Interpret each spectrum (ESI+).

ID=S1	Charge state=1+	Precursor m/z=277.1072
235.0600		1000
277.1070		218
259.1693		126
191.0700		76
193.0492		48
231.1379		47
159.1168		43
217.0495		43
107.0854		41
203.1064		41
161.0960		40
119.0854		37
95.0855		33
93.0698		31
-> The ion is C15H17O5+. Estimated probability 0.99. Elutes at 8.5 min.
Fragment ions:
- m/z 277.1070 precursor
- m/z 235.0600 C12H11O5+ loss of C3H6
- m/z 217.0495 C12H9O4+ loss of C3H8O
- m/z 203.1064 C13H15O2+ loss of C2H2O3
- m/z 193.0492 C10H9O4+ loss of C5H8O
- m/z 191.0700 C11H11O3+ loss of C4H6O2
- m/z 159.1168 C12H15+
- m/z 107.0854 C8H11+

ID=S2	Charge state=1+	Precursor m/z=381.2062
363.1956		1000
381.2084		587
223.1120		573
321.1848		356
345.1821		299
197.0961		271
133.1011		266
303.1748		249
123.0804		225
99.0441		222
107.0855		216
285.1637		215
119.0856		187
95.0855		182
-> No annotation. Elutes at 8.5 min.

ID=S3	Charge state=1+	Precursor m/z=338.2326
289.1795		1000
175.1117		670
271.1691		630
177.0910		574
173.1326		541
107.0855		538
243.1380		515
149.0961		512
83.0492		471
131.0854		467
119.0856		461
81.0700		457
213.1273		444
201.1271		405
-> C19H32NO4+; most likely C19H28O4 as [M+NH4]+. No structure assigned. Estimated probability 0.98. Elutes at 8.6 min.
Fragment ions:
- m/z 289.1795 C18H25O3+ loss of CH7NO
- m/z 271.1691 C18H23O2+ loss of CH9NO2
- m/z 243.1380 C16H19O2+ loss of C3H13NO2
- m/z 177.0910 C11H13O2+
- m/z 175.1117 C12H15O+
- m/z 173.1326 C13H17+
- m/z 149.0961 C10H13O+
- m/z 131.0854 C10H11+
- m/z 119.0856 C9H11+
- m/z 107.0855 C8H11+
- m/z 83.0492 C5H7O+
- m/z 81.0700 C6H9+

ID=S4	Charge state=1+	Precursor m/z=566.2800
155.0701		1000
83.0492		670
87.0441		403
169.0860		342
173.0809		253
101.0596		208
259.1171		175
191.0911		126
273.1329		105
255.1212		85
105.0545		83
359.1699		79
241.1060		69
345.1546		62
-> C25H44NO13+; most likely C25H40O13 as [M+NH4]+. No structure assigned. Likely class: Carboxylic acids and derivatives. Estimated probability 0.97. Elutes at 8.7 min.
Fragment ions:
- m/z 359.1699 C17H27O8+
- m/z 345.1546 C16H25O8+
- m/z 273.1329 C13H21O6+
- m/z 259.1171 C12H19O6+
- m/z 241.1060 C12H17O5+
- m/z 191.0911 C8H15O5+
- m/z 173.0809 C8H13O4+
- m/z 169.0860 C9H13O3+
- m/z 155.0701 C8H11O3+
- m/z 105.0545 C4H9O3+
- m/z 101.0596 C5H9O2+
- m/z 87.0441 C4H7O2+
- m/z 83.0492 C5H7O+

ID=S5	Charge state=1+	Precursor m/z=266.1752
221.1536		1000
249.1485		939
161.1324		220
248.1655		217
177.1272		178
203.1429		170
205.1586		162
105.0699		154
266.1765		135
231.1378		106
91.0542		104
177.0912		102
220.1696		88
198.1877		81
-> The ion is C15H24NO3+. Estimated probability 1.00. Elutes at 8.7 min.
Fragment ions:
- m/z 266.1765 precursor
- m/z 249.1485 C15H21O3+ loss of NH3
- m/z 231.1378 C15H19O2+ loss of H2O + NH3
- m/z 221.1536 C14H21O2+ loss of CH3NO
- m/z 220.1696 C14H22NO+ loss of CH2O2
- m/z 205.1586 C14H21O+ loss of CH3NO2
- m/z 203.1429 C14H19O+ loss of CH5NO2
- m/z 177.1272 C12H17O+ loss of C3H7NO2
- m/z 177.0912 C11H13O2+ loss of C4H11NO
- m/z 161.1324 C12H17+
- m/z 105.0699 C8H9+
- m/z 91.0542 C7H7+

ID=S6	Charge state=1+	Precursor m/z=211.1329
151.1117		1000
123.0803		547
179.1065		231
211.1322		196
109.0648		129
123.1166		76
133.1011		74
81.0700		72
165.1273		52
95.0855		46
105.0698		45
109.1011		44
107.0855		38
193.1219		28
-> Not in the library, but it fragments like Methyl jasmonate (CCC=CCC1C(=O)CCC1CC(=O)OC) offset by -14.0157 = -CH2. Formula C12H18O3, [M+H]+. The link is tentative. Elutes at 8.8 min.
Fragment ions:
- m/z 211.1322 precursor
- m/z 193.1219 C12H17O2+ loss of H2O
- m/z 179.1065 C11H15O2+ loss of CH4O
- m/z 165.1273 C11H17O+ loss of CH2O2
- m/z 151.1117 C10H15O+ loss of C2H4O2
- m/z 123.1166 C9H15+ loss of C3H4O3
- m/z 123.0803 C8H11O+ loss of C4H8O2
- m/z 109.1011 C8H13+
- m/z 109.0648 C7H9O+
- m/z 107.0855 C8H11+
- m/z 105.0698 C8H9+
- m/z 95.0855 C7H11+
- m/z 81.0700 C6H9+

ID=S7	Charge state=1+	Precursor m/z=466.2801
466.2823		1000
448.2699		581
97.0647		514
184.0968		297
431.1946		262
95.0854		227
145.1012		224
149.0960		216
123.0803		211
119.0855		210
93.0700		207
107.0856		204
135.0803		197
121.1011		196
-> The ion is C25H40NO7+. Estimated probability 0.99. Elutes at 8.8 min.
Fragment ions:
- m/z 466.2823 precursor
- m/z 448.2699 C25H38NO6+ loss of H2O
- m/z 184.0968 C9H14NO3+
- m/z 149.0960 C10H13O+
- m/z 145.1012 C11H13+
- m/z 135.0803 C9H11O+
- m/z 123.0803 C8H11O+
- m/z 119.0855 C9H11+
- m/z 107.0856 C8H11+
- m/z 97.0647 C6H9O+
- m/z 95.0854 C7H11+
- m/z 93.0700 C7H9+

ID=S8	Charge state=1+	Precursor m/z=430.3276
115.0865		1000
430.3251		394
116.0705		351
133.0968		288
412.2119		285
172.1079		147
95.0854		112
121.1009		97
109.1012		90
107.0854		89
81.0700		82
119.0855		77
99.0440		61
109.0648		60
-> C22H44N3O5+; most likely C22H43N3O5 as [M+H]+. No structure assigned. Estimated probability 0.82. Elutes at 8.8 min.
Candidates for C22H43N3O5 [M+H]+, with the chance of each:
- CCCCCCCCCCCCC(O)CC(=O)NCC(=O)NC(CCCN)C(=O)O (in silico), p=12%
- not listed, p=88%
Fragment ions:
- m/z 430.3251 precursor
- m/z 172.1079 C7H14N3O2+
- m/z 119.0855 C9H11+
- m/z 116.0705 C5H10NO2+
- m/z 115.0865 C5H11N2O+
- m/z 109.1012 C8H13+
- m/z 109.0648 C7H9O+
- m/z 107.0854 C8H11+
- m/z 99.0440 C5H7O2+
- m/z 95.0854 C7H11+
- m/z 81.0700 C6H9+

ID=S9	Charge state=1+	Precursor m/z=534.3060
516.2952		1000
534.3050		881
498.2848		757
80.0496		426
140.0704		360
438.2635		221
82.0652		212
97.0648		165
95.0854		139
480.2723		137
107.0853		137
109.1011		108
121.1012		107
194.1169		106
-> C29H44NO8+; most likely C29H43NO8 as [M+H]+. No structure assigned. Estimated probability 0.80. Elutes at 8.9 min.
Fragment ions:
- m/z 534.3050 precursor
- m/z 516.2952 C29H42NO7+ loss of H2O
- m/z 498.2848 C29H40NO6+ loss of 2 H2O
- m/z 480.2723 C26H40O8+•
- m/z 438.2635 C27H36NO4+ loss of C2H8O4
- m/z 194.1169 C11H16NO2+
- m/z 140.0704 C7H10NO2+
- m/z 109.1011 C8H13+
- m/z 107.0853 C8H11+
- m/z 97.0648 C6H9O+
- m/z 95.0854 C7H11+
- m/z 82.0652 C5H8N+
- m/z 80.0496 C5H6N+

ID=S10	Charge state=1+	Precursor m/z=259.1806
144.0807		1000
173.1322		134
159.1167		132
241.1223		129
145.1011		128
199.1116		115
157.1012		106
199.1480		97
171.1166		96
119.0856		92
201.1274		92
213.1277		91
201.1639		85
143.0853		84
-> C16H23N2O+; most likely C16H22N2O as [M+H]+. No structure assigned. Likely class: Indoles and derivatives. Estimated probability 0.99. Elutes at 8.9 min.
Fragment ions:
- m/z 213.1277 C15H17O+ loss of CH6N2
- m/z 201.1639 C15H21+ loss of CH2N2O
- m/z 201.1274 C14H17O+ loss of C2H6N2
- m/z 199.1480 C15H19+ loss of CH4N2O
- m/z 199.1116 C14H15O+ loss of C2H8N2
- m/z 173.1322 C13H17+ loss of C3H6N2O
- m/z 171.1166 C13H15+ loss of C3H8N2O
- m/z 159.1167 C12H15+
- m/z 157.1012 C12H13+
- m/z 145.1011 C11H13+
- m/z 144.0807 C10H10N+
- m/z 143.0853 C11H11+
- m/z 119.0856 C9H11+

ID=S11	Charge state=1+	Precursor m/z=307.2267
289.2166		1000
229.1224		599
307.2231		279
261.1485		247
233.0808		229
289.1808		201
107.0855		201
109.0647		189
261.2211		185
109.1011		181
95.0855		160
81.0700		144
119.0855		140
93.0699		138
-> The ion is C19H31O3+. Estimated probability 1.00. Elutes at 8.9 min.
Fragment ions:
- m/z 307.2231 precursor
- m/z 289.2166 C19H29O2+ loss of H2O
- m/z 261.2211 C18H29O+ loss of CH2O2
- m/z 119.0855 C9H11+
- m/z 109.1011 C8H13+
- m/z 109.0647 C7H9O+
- m/z 107.0855 C8H11+
- m/z 95.0855 C7H11+
- m/z 93.0699 C7H9+
- m/z 81.0700 C6H9+

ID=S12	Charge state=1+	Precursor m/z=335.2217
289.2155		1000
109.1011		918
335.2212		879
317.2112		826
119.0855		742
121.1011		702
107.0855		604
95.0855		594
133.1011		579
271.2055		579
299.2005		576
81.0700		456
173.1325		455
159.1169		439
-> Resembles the [M+H-2H2O]+ spectrum of a known compound (CC1CCC2(CO)C(C(=O)O)=CCCC2C1(C)CCC(CO)CCO, m/z 319.2268); the precursor differs by +O. That gives C20H31O4+. The link is tentative. Elutes at 9.0 min.
Fragment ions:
- m/z 335.2212 precursor
- m/z 317.2112 C20H29O3+ loss of H2O
- m/z 299.2005 C20H27O2+ loss of 2 H2O
- m/z 289.2155 C19H29O2+ loss of CH2O2
- m/z 271.2055 C19H27O+ loss of CH2O2 + H2O
- m/z 173.1325 C13H17+
- m/z 159.1169 C12H15+
- m/z 119.0855 C9H11+
- m/z 109.1011 C8H13+
- m/z 107.0855 C8H11+
- m/z 95.0855 C7H11+
- m/z 81.0700 C6H9+

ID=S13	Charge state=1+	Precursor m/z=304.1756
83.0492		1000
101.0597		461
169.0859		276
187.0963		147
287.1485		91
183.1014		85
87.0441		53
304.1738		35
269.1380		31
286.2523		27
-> The ion is C14H26NO6+. Estimated probability 1.00. Elutes at 9.0 min.
Fragment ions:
- m/z 304.1738 precursor
- m/z 287.1485 C14H23O6+ loss of NH3
- m/z 187.0963 C9H15O4+
- m/z 183.1014 C10H15O3+
- m/z 169.0859 C9H13O3+
- m/z 101.0597 C5H9O2+
- m/z 87.0441 C4H7O2+
- m/z 83.0492 C5H7O+

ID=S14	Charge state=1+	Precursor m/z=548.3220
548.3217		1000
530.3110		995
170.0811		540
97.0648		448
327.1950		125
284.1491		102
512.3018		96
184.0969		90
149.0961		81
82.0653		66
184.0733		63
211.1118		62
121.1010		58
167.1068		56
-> The ion is C30H46NO8+. Estimated probability 0.98. Elutes at 9.1 min.
Fragment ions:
- m/z 548.3217 precursor
- m/z 530.3110 C30H44NO7+ loss of H2O
- m/z 512.3018 C30H42NO6+ loss of 2 H2O
- m/z 327.1950 C21H27O3+
- m/z 284.1491 C14H22NO5+
- m/z 211.1118 C15H15O+
- m/z 184.0969 C9H14NO3+
- m/z 170.0811 C8H12NO3+
- m/z 167.1068 C10H15O2+
- m/z 149.0961 C10H13O+
- m/z 97.0648 C6H9O+
- m/z 82.0653 C5H8N+

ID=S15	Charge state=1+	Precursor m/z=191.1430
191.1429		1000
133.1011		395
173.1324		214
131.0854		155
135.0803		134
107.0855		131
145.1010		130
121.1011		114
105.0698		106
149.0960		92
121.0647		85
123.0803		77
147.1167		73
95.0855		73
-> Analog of b-Caryophyllene oxide (C=C1CCC2OC2(C)CCC2C1CC2(C)C); mass difference -30.0470, -C2H6. So [M+H]+ of C13H18O. Treat the relationship as a lead only. Elutes at 9.1 min.
Fragment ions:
- m/z 191.1429 precursor
- m/z 173.1324 C13H17+ loss of H2O
- m/z 149.0960 C10H13O+ loss of C3H6
- m/z 147.1167 C11H15+ loss of C2H4O
- m/z 145.1010 C11H13+ loss of C2H6O
- m/z 135.0803 C9H11O+ loss of C4H8
- m/z 131.0854 C10H11+ loss of C3H8O
- m/z 123.0803 C8H11O+ loss of C5H8
- m/z 121.0647 C8H9O+ loss of C5H10
- m/z 107.0855 C8H11+ loss of C5H8O
- m/z 105.0698 C8H9+ loss of C5H10O
- m/z 95.0855 C7H11+ loss of C6H8O

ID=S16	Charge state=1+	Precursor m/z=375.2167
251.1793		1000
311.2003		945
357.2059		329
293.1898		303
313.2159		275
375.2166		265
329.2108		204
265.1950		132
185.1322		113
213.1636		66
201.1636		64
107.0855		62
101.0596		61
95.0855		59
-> The ion is C22H31O5+. Estimated probability 1.00. Elutes at 9.1 min.
Fragment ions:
- m/z 375.2166 precursor
- m/z 357.2059 C22H29O4+ loss of H2O
- m/z 329.2108 C21H29O3+ loss of CH2O2
- m/z 313.2159 C21H29O2+ loss of CH2O3
- m/z 311.2003 C21H27O2+ loss of CH2O2 + H2O
- m/z 293.1898 C21H25O+ loss of CH6O4
- m/z 265.1950 C20H25+
- m/z 251.1793 C19H23+
- m/z 213.1636 C16H21+
- m/z 201.1636 C15H21+
- m/z 185.1322 C14H17+
- m/z 107.0855 C8H11+
- m/z 101.0596 C5H9O2+
- m/z 95.0855 C7H11+

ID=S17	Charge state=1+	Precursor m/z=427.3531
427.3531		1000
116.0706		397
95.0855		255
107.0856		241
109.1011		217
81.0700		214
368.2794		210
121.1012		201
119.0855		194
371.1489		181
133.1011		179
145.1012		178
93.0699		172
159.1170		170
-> The ion is C24H47N2O4+. Estimated probability 0.95. Elutes at 9.1 min.
Fragment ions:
- m/z 427.3531 precursor
- m/z 368.2794 C21H38NO4+ loss of C3H9N
- m/z 159.1170 C12H15+
- m/z 145.1012 C11H13+
- m/z 119.0855 C9H11+
- m/z 116.0706 C5H10NO2+
- m/z 109.1011 C8H13+
- m/z 107.0856 C8H11+
- m/z 95.0855 C7H11+
- m/z 93.0699 C7H9+
- m/z 81.0700 C6H9+

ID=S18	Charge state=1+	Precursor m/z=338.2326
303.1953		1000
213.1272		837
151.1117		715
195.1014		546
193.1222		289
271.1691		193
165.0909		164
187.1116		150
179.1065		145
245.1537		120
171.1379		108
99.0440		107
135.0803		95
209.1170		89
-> C19H32NO4+; most likely C19H28O4 as [M+NH4]+. No structure assigned. Estimated probability 0.99. Elutes at 9.2 min.
Fragment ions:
- m/z 303.1953 C19H27O3+ loss of H2O + NH3
- m/z 271.1691 C18H23O2+ loss of CH9NO2
- m/z 245.1537 C16H21O2+ loss of C3H11NO2
- m/z 209.1170 C12H17O3+
- m/z 195.1014 C11H15O3+
- m/z 193.1222 C12H17O2+
- m/z 179.1065 C11H15O2+
- m/z 171.1379 C10H19O2+
- m/z 165.0909 C10H13O2+
- m/z 151.1117 C10H15O+
- m/z 135.0803 C9H11O+
- m/z 99.0440 C5H7O2+

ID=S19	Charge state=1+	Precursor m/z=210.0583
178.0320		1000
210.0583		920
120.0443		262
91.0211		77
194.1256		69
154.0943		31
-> C10H12NO2S+; most likely C10H11NO2S as [M+H]+. No structure assigned. Estimated probability 0.98. Elutes at 9.2 min.
Candidates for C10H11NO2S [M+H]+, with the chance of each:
- COC1CSC(c2ccccc2O)=N1 (in silico), p=15%
- Aerugine, OCC1CSC(c2ccccc2O)=N1, p=9%
- not listed, p=76%
Fragment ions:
- m/z 210.0583 precursor
- m/z 178.0320 C9H8NOS+ loss of CH4O
- m/z 120.0443 C7H6NO+ loss of C3H6OS
- m/z 91.0211 C3H7OS+

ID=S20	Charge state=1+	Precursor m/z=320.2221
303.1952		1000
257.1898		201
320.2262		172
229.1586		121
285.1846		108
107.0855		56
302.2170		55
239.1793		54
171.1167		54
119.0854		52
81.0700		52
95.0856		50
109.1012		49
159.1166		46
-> The ion is C19H30NO3+. Estimated probability 1.00. Elutes at 9.2 min.
Fragment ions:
- m/z 303.1952 C19H27O3+ loss of NH3
- m/z 285.1846 C19H25O2+ loss of H2O + NH3
- m/z 257.1898 C18H25O+ loss of CH5NO2
- m/z 239.1793 C18H23+ loss of CH7NO3
- m/z 229.1586 C16H21O+ loss of C3H9NO2
- m/z 171.1167 C13H15+
- m/z 159.1166 C12H15+
- m/z 119.0854 C9H11+
- m/z 109.1012 C8H13+
- m/z 107.0855 C8H11+
- m/z 95.0856 C7H11+
- m/z 81.0700 C6H9+

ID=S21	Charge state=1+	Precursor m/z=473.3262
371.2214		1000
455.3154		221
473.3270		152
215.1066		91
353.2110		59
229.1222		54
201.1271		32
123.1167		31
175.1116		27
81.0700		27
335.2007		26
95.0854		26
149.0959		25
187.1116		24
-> Best ion formula, uncertain: C29H45O5+. Estimated probability 0.82. Elutes at 9.2 min.
Fragment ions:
- m/z 473.3270 precursor
- m/z 455.3154 C29H43O4+ loss of H2O
- m/z 371.2214 C23H31O4+
- m/z 229.1222 C15H17O2+
- m/z 215.1066 C14H15O2+

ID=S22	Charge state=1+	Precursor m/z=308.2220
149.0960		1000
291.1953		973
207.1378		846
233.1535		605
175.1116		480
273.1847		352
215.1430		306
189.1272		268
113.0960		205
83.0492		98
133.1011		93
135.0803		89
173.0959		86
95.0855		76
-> The ion is C18H30NO3+. Estimated probability 1.00. Elutes at 9.3 min.
Fragment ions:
- m/z 291.1953 C18H27O3+ loss of NH3
- m/z 273.1847 C18H25O2+ loss of H2O + NH3
- m/z 233.1535 C15H21O2+ loss of C3H9NO
- m/z 215.1430 C15H19O+ loss of C3H11NO2
- m/z 207.1378 C13H19O2+
- m/z 189.1272 C13H17O+
- m/z 175.1116 C12H15O+
- m/z 149.0960 C10H13O+
- m/z 135.0803 C9H11O+
- m/z 113.0960 C7H13O+
- m/z 95.0855 C7H11+
- m/z 83.0492 C5H7O+

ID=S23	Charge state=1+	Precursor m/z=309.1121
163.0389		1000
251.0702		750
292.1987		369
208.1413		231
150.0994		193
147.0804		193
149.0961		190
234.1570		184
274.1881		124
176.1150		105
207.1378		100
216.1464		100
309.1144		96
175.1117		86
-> C19H17O4+; most likely C19H16O4 as [M+H]+. No structure assigned. Estimated probability 0.99. Elutes at 9.3 min.
Fragment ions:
- m/z 309.1144 precursor
- m/z 251.0702 C16H11O3+ loss of C3H6O
- m/z 163.0389 C9H7O3+
- m/z 147.0804 C10H11O+

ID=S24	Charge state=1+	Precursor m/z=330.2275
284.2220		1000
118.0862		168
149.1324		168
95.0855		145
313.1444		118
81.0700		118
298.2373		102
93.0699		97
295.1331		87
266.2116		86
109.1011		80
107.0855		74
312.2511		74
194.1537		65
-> C17H32NO5+; most likely C17H31NO5 as [M+H]+. No structure assigned. Likely class: Carboxylic acids and derivatives. Estimated probability 0.94. Elutes at 9.3 min.
Fragment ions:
- m/z 284.2220 C16H30NO3+ loss of CH2O2
- m/z 266.2116 C16H28NO2+ loss of CH2O2 + H2O
- m/z 194.1537 C12H20NO+
- m/z 149.1324 C11H17+
- m/z 118.0862 C5H12NO2+
- m/z 109.1011 C8H13+
- m/z 107.0855 C8H11+
- m/z 95.0855 C7H11+
- m/z 93.0699 C7H9+
- m/z 81.0700 C6H9+

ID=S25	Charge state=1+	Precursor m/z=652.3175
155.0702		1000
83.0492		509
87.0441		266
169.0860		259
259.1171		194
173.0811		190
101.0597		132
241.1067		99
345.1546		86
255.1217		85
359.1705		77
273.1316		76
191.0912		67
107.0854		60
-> C29H50NO15+; most likely C29H46O15 as [M+NH4]+. No structure assigned. Estimated probability 0.97. Elutes at 9.3 min.
Fragment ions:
- m/z 359.1705 C17H27O8+
- m/z 345.1546 C16H25O8+
- m/z 259.1171 C12H19O6+
- m/z 255.1217 C13H19O5+
- m/z 241.1067 C12H17O5+
- m/z 191.0912 C8H15O5+
- m/z 173.0811 C8H13O4+
- m/z 169.0860 C9H13O3+
- m/z 155.0702 C8H11O3+
- m/z 107.0854 C8H11+
- m/z 101.0597 C5H9O2+
- m/z 87.0441 C4H7O2+
- m/z 83.0492 C5H7O+

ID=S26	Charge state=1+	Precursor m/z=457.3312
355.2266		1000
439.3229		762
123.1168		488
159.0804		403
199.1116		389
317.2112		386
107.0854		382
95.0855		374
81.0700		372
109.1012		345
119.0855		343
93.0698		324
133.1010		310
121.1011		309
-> The ion is C29H45O4+. Estimated probability 1.00. Elutes at 9.3 min.
Fragment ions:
- m/z 355.2266 C23H31O3+
- m/z 317.2112 C20H29O3+
- m/z 199.1116 C14H15O+
- m/z 159.0804 C11H11O+
- m/z 123.1168 C9H15+
- m/z 119.0855 C9H11+
- m/z 109.1012 C8H13+
- m/z 107.0854 C8H11+
- m/z 95.0855 C7H11+
- m/z 93.0698 C7H9+
- m/z 81.0700 C6H9+

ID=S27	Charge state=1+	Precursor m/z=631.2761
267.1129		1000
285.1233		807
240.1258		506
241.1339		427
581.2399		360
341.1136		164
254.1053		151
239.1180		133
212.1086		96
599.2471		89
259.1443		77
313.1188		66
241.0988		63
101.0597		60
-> C34H39N4O8+; most likely C34H38N4O8 as [M+H]+. No structure assigned. Estimated probability 0.97. Elutes at 9.3 min.
Fragment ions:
- m/z 581.2399 C33H33N4O6+ loss of CH6O2
- m/z 341.1136 C18H17N2O5+
- m/z 313.1188 C17H17N2O4+
- m/z 285.1233 C16H17N2O3+
- m/z 267.1129 C16H15N2O2+
- m/z 259.1443 C15H19N2O2+
- m/z 254.1053 C15H14N2O2+•
- m/z 241.1339 C15H17N2O+
- m/z 240.1258 C15H16N2O+•
- m/z 239.1180 C15H15N2O+
- m/z 101.0597 C5H9O2+

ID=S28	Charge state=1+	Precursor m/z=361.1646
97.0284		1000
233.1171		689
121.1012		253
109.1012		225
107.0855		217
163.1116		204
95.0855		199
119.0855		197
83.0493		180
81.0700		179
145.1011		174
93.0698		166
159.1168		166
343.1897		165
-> The ion is C20H25O6+. Estimated probability 0.99. Elutes at 9.4 min.
Fragment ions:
- m/z 233.1171 C14H17O3+
- m/z 163.1116 C11H15O+
- m/z 159.1168 C12H15+
- m/z 145.1011 C11H13+
- m/z 119.0855 C9H11+
- m/z 109.1012 C8H13+
- m/z 107.0855 C8H11+
- m/z 97.0284 C5H5O2+
- m/z 95.0855 C7H11+
- m/z 93.0698 C7H9+
- m/z 83.0493 C5H7O+
- m/z 81.0700 C6H9+

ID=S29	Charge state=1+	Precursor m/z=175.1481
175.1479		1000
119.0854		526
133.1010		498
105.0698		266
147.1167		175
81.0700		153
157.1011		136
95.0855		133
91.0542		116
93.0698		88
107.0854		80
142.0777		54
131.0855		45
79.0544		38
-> The ion is C13H19+. Possibly formed in the source. Estimated probability 1.00. Elutes at 9.4 min.
Fragment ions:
- m/z 175.1479 precursor
- m/z 147.1167 C11H15+ loss of C2H4
- m/z 131.0855 C10H11+ loss of C3H8
- m/z 119.0854 C9H11+ loss of C4H8
- m/z 107.0854 C8H11+ loss of C5H8
- m/z 105.0698 C8H9+ loss of C5H10
- m/z 95.0855 C7H11+ loss of C6H8
- m/z 93.0698 C7H9+ loss of C6H10
- m/z 91.0542 C7H7+ loss of C6H12
- m/z 81.0700 C6H9+ loss of C7H10
- m/z 79.0544 C6H7+ loss of C7H12

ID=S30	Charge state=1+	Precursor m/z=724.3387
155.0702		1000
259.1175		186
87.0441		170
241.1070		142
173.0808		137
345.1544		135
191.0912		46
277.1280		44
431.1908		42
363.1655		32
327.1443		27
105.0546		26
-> C32H54NO17+; most likely C32H50O17 as [M+NH4]+. No structure assigned. Estimated probability 1.00. Elutes at 9.4 min.
Candidates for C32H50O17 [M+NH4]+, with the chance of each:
- CC(O)CC(=O)OC(C)CC(=O)OC(C)CC(=O)OC(C)CC(=O)OC(C)CC(=O)OC(C)CC(=O)OC(C)CC(=O)OC(C)CC(=O)O (in silico), p=24%
- not listed, p=76%
Fragment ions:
- m/z 431.1908 C20H31O10+
- m/z 345.1544 C16H25O8+
- m/z 277.1280 C12H21O7+
- m/z 259.1175 C12H19O6+
- m/z 241.1070 C12H17O5+
- m/z 191.0912 C8H15O5+
- m/z 173.0808 C8H13O4+
- m/z 155.0702 C8H11O3+
- m/z 87.0441 C4H7O2+

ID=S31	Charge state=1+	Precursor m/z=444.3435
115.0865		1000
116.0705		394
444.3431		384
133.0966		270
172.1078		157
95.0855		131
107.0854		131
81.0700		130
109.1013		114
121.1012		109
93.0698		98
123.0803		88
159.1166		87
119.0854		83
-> C23H46N3O5+; most likely C23H45N3O5 as [M+H]+. No structure assigned. Estimated probability 0.97. Elutes at 9.4 min.
Candidates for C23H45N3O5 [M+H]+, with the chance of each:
- CCCCCCCCCCCCCC(O)CC(=O)NCC(=O)NC(CCCN)C(=O)O (in silico), p=21%
- not listed, p=79%
Fragment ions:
- m/z 444.3431 precursor
- m/z 172.1078 C7H14N3O2+
- m/z 159.1166 C12H15+
- m/z 123.0803 C8H11O+
- m/z 119.0854 C9H11+
- m/z 116.0705 C5H10NO2+
- m/z 115.0865 C5H11N2O+
- m/z 109.1013 C8H13+
- m/z 107.0854 C8H11+
- m/z 95.0855 C7H11+
- m/z 93.0698 C7H9+
- m/z 81.0700 C6H9+

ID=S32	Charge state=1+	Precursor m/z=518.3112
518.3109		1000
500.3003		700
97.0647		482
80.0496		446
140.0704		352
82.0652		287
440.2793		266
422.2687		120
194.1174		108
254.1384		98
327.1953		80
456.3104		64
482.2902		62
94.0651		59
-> The ion is C29H44NO7+. Estimated probability 0.98. Elutes at 9.4 min.
Fragment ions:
- m/z 518.3109 precursor
- m/z 500.3003 C29H42NO6+ loss of H2O
- m/z 482.2902 C29H40NO5+ loss of 2 H2O
- m/z 456.3104 C28H42NO4+ loss of CH2O3
- m/z 440.2793 C27H38NO4+ loss of C2H6O3
- m/z 422.2687 C27H36NO3+ loss of C2H8O4
- m/z 327.1953 C21H27O3+
- m/z 254.1384 C13H20NO4+
- m/z 194.1174 C11H16NO2+
- m/z 140.0704 C7H10NO2+
- m/z 97.0647 C6H9O+
- m/z 94.0651 C6H8N+
- m/z 82.0652 C5H8N+
- m/z 80.0496 C5H6N+

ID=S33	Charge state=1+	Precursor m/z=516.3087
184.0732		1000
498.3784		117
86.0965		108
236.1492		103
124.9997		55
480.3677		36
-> [M+H]+ of LPC 18:4, C26H46NO7P. Estimated probability 0.90. Elutes at 9.5 min.
Fragment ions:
- m/z 184.0732 C5H15NO4P+
- m/z 124.9997 C2H6O4P+
- m/z 86.0965 C5H12N+

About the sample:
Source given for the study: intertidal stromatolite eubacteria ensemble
MS platform: Q Exactive
Preparation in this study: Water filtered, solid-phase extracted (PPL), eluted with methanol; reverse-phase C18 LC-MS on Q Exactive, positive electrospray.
Setting: stromatolite barrage pool
Material: pool water (dissolved organic matter)
Method: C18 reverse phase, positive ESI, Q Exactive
Site: S8
Title: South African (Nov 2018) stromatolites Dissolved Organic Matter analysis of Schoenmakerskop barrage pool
